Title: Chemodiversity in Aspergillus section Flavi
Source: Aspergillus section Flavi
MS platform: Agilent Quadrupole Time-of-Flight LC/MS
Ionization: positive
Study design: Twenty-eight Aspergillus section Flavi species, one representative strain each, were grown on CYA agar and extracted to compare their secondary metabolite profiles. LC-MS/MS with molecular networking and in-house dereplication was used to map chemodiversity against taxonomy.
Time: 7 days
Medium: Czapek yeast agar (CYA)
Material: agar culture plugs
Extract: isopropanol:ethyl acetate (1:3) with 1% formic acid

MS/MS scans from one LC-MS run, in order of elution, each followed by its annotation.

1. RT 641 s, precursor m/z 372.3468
57.0692 3%; 60.0441 100% C2H6NO+; 72.0804 8% C4H10N+; 81.0695 6% C6H9+;
111.0797 4% C7H11O+; 116.1058 22% C6H14NO+; 247.9978 3%; 252.2665 9% C17H34N+;
264.2658 9%; 265.2513 4%; 270.2792 21% C17H36NO+; 282.2790 44% C18H36NO+;
283.2805 5%; 300.2892 32% C18H38NO2+; 336.3267 4%; 354.3352 4%;
372.3488 14% precursor
Interpretation: Likely formula C22H45NO3 ([M+H]+, ion C22H46NO3+).

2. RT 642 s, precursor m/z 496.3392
104.1068 100% C5H14NO+; 134.0969 15% C9H12N+; 140.1066 10% C8H14NO+; 184.0725 89% C5H15NO4P+;
258.1064 12%; 287.1424 9%; 402.1189 4%; 478.3247 10%;
496.3376 98% precursor
Interpretation: Lipid: LPC 16:0 (C24H50NO7P, [M+H]+).

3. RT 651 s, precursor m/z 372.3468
60.0438 16% C2H6NO+; 88.0751 9% C4H10NO+; 310.3113 6% C20H40NO+; 328.3209 27% C20H42NO2+;
370.2356 1%; 372.3469 100% precursor
Interpretation: Ion formula probably C22H46NO3+.

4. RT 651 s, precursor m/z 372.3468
41.0365 4%; 42.0335 6% C2H4N+; 43.0540 15% C3H7+; 44.0492 13% C2H6N+;
55.0539 6% C4H7+; 56.0492 12% C3H6N+; 57.0699 8% C4H9+; 58.0647 4%;
60.0441 100% C2H6NO+; 69.0690 3%; 70.0648 5% C4H8N+; 71.0843 7% C5H11+;
72.0444 6% C3H6NO+; 77.0393 6% C6H5+; 79.0533 4% C6H7+; 82.0652 6% C5H8N+;
83.0855 16% C6H11+; 88.0757 9% C4H10NO+; 95.0858 3%; 110.0965 7% C7H12N+;
282.3123 8%; 292.2964 7%
Interpretation: Likely formula C22H45NO3 ([M+H]+, ion C22H46NO3+).

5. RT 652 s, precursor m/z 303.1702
55.0536 25% C4H7+; 72.0803 61% C4H10N+; 105.0700 28% C8H9+; 114.0886 34%;
115.0867 17% C5H11N2O+; 118.0677 15%; 134.0966 100% C9H12N+; 195.0798 33% C14H11O+;
201.0629 20%
Interpretation: Ion formula C17H23N2O3+; adduct and structure open.

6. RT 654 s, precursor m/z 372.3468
44.0492 7% C2H6N+; 60.0442 100% C2H6NO+; 83.0851 10% C6H11+; 88.0754 26% C4H10NO+;
135.1157 9% C10H15+; 292.3000 7% C20H38N+; 298.3117 7%; 310.3095 11% C20H40NO+;
311.3130 9%; 328.3217 8% C20H42NO2+; 329.3260 6%; 354.3350 10% C22H44NO2+;
372.3458 10% precursor
Interpretation: Ion formula probably C22H46NO3+.

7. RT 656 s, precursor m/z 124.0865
42.0328 100% C2H4N+; 67.9348 17%; 82.9911 9%; 83.0604 73% C4H7N2+;
106.0655 5%; 107.0608 26% C6H7N2+; 124.0868 91% precursor
Interpretation: Ion formula C6H10N3+; adduct and structure open.

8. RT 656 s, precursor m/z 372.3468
43.0542 100% C3H7+; 56.0479 10%; 58.0284 26% C2H4NO+; 59.8941 4%;
60.0439 72% C2H6NO+; 60.0920 4%; 71.0485 6% C4H7O+; 71.0850 38% C5H11+
Interpretation: Ion formula probably C22H46NO3+.

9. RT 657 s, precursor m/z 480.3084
62.0580 6%; 265.2498 4%; 339.2880 57% C21H39O3+; 339.9355 2%;
419.2568 20% C21H40O6P+; 440.9614 3%; 462.2961 26% C23H45NO6P+; 480.3085 100% precursor
Interpretation: [M+H]+ of LPE 18:1, C23H46NO7P (rule-based lipid annotation).

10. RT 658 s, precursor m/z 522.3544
104.1067 11% C5H14NO+; 124.9995 1% C2H6O4P+; 184.0729 11% C5H15NO4P+; 339.2902 1% C21H39O3+;
481.2033 1%; 504.3442 2% C26H51NO6P+; 522.3549 100% precursor
Interpretation: lysophosphatidylcholine; LPC 18:1; C26H52NO7P; [M+H]+.

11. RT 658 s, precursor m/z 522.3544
86.0964 6% C5H12N+; 104.1071 83% C5H14NO+; 105.1115 4%; 124.9973 3%;
184.0730 94% C5H15NO4P+; 258.1078 5%; 339.2917 6%; 504.3439 14% C26H51NO6P+;
505.3483 3%; 522.3558 100% precursor
Interpretation: Level 3: LPC 18:1 | C26H52NO7P | [M+H]+.

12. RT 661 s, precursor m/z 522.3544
45.0317 3%; 57.0328 7% C3H5O+; 57.0693 7% C4H9+; 58.0647 7% C3H8N+;
60.0794 29%; 67.0528 8%; 83.0859 4% C6H11+; 86.0957 69% C5H12N+;
87.0979 4%; 100.9719 5%; 104.1063 96% C5H14NO+; 105.1099 3%;
124.9980 10%; 166.0098 3%; 166.0631 26% C5H13NO3P+; 184.0727 100% C5H15NO4P+;
321.0964 3%
Interpretation: lysophosphatidylcholine; LPC 18:1; C26H52NO7P; [M+H]+. Double-bond position and branching are not determined.

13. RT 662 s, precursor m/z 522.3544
104.1052 5%; 184.0716 12% C9H12O4+•; 184.1030 1%; 257.9070 3%;
263.2396 4%; 504.3453 10% C26H51NO6P+; 505.1986 1%; 505.8422 2%;
511.3690 1%; 519.5121 1%; 522.3546 100% precursor
Interpretation: Lipid: LPC 18:1 (C26H52NO7P, [M+H]+).

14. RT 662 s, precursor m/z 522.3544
103.8661 3%; 104.1072 58% C5H14NO+; 184.0724 100% C5H15NO4P+; 258.1090 12% C8H21NO6P+;
476.0629 3%; 502.8690 4%; 504.3445 14% C26H51NO6P+; 522.3549 86% precursor
Interpretation: lysophosphatidylcholine; LPC 18:1; C26H52NO7P; [M+H]+.

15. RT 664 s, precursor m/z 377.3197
57.0691 70% C4H9+; 69.0695 100% C5H9+; 109.1007 43% C8H13+; 113.0978 8%;
145.1009 36% C11H13+; 161.1330 27% C12H17+; 183.1166 38% C14H15+; 195.1146 20%;
221.1852 4%; 225.1651 5%; 251.1801 19% C19H23+; 252.1854 22% C19H24+•;
253.1931 24% C19H25+; 280.2171 9%; 311.2734 14% C23H35+; 337.2295 21%
Interpretation: Ion formula probably C28H41+.

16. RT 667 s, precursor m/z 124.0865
42.0329 77% C2H4N+; 55.9340 4%; 67.9320 7%; 83.0603 52% C4H7N2+;
83.0813 3%; 124.0870 100% precursor
Interpretation: Ion formula C6H10N3+; adduct and structure open.

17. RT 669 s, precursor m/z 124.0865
42.0330 100% C2H4N+; 59.0601 20% C2H7N2+; 66.0336 20% C4H4N+; 83.0599 45% C4H7N2+;
107.0595 13% C6H7N2+; 109.0489 9%; 124.0864 84% precursor
Interpretation: Ion formula C6H10N3+; adduct and structure open.

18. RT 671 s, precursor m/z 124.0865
42.0332 15% C2H4N+; 67.9345 6%; 83.0602 14% C4H7N2+; 124.0870 100% precursor
Interpretation: Ion formula C6H10N3+; adduct and structure open.

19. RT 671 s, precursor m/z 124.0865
42.0337 24% C2H4N+; 83.0600 63% C4H7N2+; 107.0594 8% C6H7N2+; 124.0866 100% precursor
Interpretation: Ion formula C6H10N3+; adduct and structure open.

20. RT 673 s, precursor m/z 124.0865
42.0327 23% C2H4N+; 63.9752 3%; 67.0414 9%; 67.9345 5%;
83.0603 46% C4H7N2+; 107.0604 20% C6H7N2+; 107.1001 2%; 124.0863 100% precursor
Interpretation: Ion formula C6H10N3+; adduct and structure open.

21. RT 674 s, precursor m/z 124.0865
42.0332 100% C2H4N+; 42.0674 5%; 51.9378 15%; 66.0344 3%;
67.9346 14%
Interpretation: Likely formula C6H9N3 ([M+H]+, ion C6H10N3+).
Structure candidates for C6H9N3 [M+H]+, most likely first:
2,4,6-trimethyl-1,3,5-triazine, Cc1nc(C)nc(C)n1 (18%)
2-amino-4,6-dimethylpyrimidine, Cc1cc(C)nc(N)n1 (5%)
Cyanomethine, Cc1cc(N)nc(C)n1 (4%)
none of these (73%)

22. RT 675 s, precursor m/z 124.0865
42.0331 35% C2H4N+; 51.9402 5%; 79.0521 7%; 83.0607 89% C4H7N2+;
107.0613 10%; 124.0863 100% precursor
Interpretation: Ion formula C6H10N3+; adduct and structure open.

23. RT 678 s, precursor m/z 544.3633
55.0537 28% C4H7+; 69.0694 100% C5H9+; 74.0236 31% C2H4NO2+; 81.0697 65% C6H9+;
83.0852 25% C6H11+; 88.0387 89% C3H6NO2+; 103.0554 20%; 105.0704 27% C8H9+;
107.0853 76% C8H11+; 119.0851 19% C9H11+; 134.0439 63% C4H8NO4+; 143.0829 24%;
145.1007 19% C11H13+; 155.0856 19% C12H11+; 157.1013 50% C12H13+; 158.0729 30% C11H10O+•;
159.0799 23% C11H11O+; 171.1158 22% C13H15+; 173.0968 43%; 175.1117 49% C12H15O+;
187.1094 19%; 191.1060 28% C12H15O2+
Interpretation: Likely formula C32H49NO6 ([M+H]+, ion C32H50NO6+).

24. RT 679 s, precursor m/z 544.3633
41.0380 35% C3H5+; 55.0541 56% C4H7+; 69.0697 57% C5H9+; 79.0543 29% C6H7+;
81.0697 100% C6H9+; 83.0852 28% C6H11+; 88.0390 67% C3H6NO2+; 93.0693 37% C7H9+;
95.0854 81% C7H11+; 107.0849 92% C8H11+; 109.1009 37% C8H13+; 117.0685 20%;
121.1009 54% C9H13+; 134.0450 72% C4H8NO4+; 145.1011 57% C11H13+; 157.1014 70% C12H13+;
159.0785 28%; 161.0962 38% C11H13O+; 172.0888 21%; 173.0965 74% C12H13O+;
175.1121 50% C12H15O+; 187.1101 31%
Interpretation: Ion formula C32H50NO6+; adduct and structure open.

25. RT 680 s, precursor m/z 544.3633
55.0540 34% C4H7+; 57.0695 24% C4H9+; 67.0537 16% C5H7+; 69.0698 100% C5H9+;
74.0233 35% C2H4NO2+; 81.0695 43% C6H9+; 83.0856 57% C6H11+; 88.0389 64% C3H6NO2+;
93.0694 32% C7H9+; 95.0835 16%; 107.0854 71% C8H11+; 109.0999 52% C8H13+;
134.0451 51% C4H8NO4+; 145.1004 24% C11H13+; 147.0810 14% C10H11O+; 147.1157 14% C11H15+;
155.0863 15%; 157.1018 48%; 161.0962 22% C11H13O+; 163.1483 15% C12H19+;
173.0966 34% C12H13O+; 189.1278 22% C13H17O+
Interpretation: Ion formula C32H50NO6+; adduct and structure open.
